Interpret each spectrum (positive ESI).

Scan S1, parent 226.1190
(110.0718, 100%) C5H8N3+
(156.0771, 90%) C6H10N3O2+
(183.9519, 37%)
(180.1136, 20%) C9H14N3O+
(226.1191, 13%) precursor
(182.0930, 9%) C8H12N3O2+
(201.9627, 8%)
(136.0761, 7%) C8H10NO+
(84.0816, 6%) C5H10N+
(70.0661, 6%) C4H8N+
(200.9548, 6%)
(115.0871, 5%) C5H11N2O+
(154.1230, 5%) C9H16NO+
(157.0805, 4%)
(58.0661, 4%) C3H8N+
(111.0752, 4%)
(114.1030, 4%)
(208.1088, 3%)
(165.0549, 3%)
(113.0214, 3%)
(95.0612, 3%)
Annotation: C10H16N3O3+; most likely C10H15N3O3 as [M+H]+. No structure assigned. Likely class: Carboxylic acids and derivatives. Elutes at 89 s.

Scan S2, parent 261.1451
(84.0816, 100%) C5H10N+
(126.0919, 89%) C7H12NO+
(128.0985, 66%)
(156.1024, 41%) C8H14NO2+
(154.1228, 24%) C9H16NO+
(191.1304, 12%)
(70.0661, 11%) C4H8N+
(129.1027, 11%)
(116.0711, 9%) C5H10NO2+
(127.0950, 9%)
(120.0813, 4%)
(85.0849, 4%)
(104.0537, 3%)
Annotation: C11H21N2O5+; most likely C11H20N2O5 as [M+H]+. No structure assigned. Elutes at 91 s.
Candidates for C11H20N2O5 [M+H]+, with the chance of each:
  CC(=O)NC(CCCCNC(C)C(=O)O)C(=O)O, p=12%
  not listed, p=88%

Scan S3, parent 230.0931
(184.0876, 100%) C11H10N3+
(157.0500, 46%)
(133.0500, 34%)
(230.0931, 30%) precursor
(144.0687, 16%) C9H8N2+•
(143.0608, 14%) C9H7N2+
(129.0188, 14%)
(186.1032, 11%) C11H12N3+
(105.0190, 10%)
(185.0910, 9%)
(145.0766, 9%) C9H9N2+
(139.0030, 7%)
(115.0394, 5%)
(214.0981, 4%)
(158.0534, 4%)
(157.0137, 3%)
(68.9981, 3%)
Annotation: C12H12N3O2+; most likely C12H11N3O2 as [M+H]+. No structure assigned. Elutes at 398 s.
Candidates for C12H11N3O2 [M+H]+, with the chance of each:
  2-(quinolin-2-ylhydrazinylidene)propanoic acid, CC(=NNc1ccc2ccccc2n1)C(=O)O, p=30%
  2-(quinolin-8-ylhydrazinylidene)propanoic acid, CC(=NNc1cccc2cccnc12)C(=O)O, p=12%
  not listed, p=58%

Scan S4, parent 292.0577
(164.0167, 100%) C8H6NOS+
(165.0249, 48%) C8H7NOS+•
(275.0310, 39%) C13H11N2OS2+
(157.0500, 33%)
(181.0435, 19%) C8H9N2OS+
(136.0217, 17%) C7H6NS+
(112.0221, 14%) C5H6NS+
(276.0336, 6%)
Annotation: C13H14N3OS2+; most likely C13H13N3OS2 as [M+H]+. No structure assigned. Elutes at 477 s.

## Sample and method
Organism or sample type: Homo sapiens
MS platform: Q Exactive
Study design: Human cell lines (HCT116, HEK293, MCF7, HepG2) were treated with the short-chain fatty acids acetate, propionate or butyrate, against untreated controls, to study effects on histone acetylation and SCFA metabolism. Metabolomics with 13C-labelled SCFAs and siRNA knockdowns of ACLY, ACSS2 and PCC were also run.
Time: 24 h
Material: cultured cells
Treatment: Acetate
Title: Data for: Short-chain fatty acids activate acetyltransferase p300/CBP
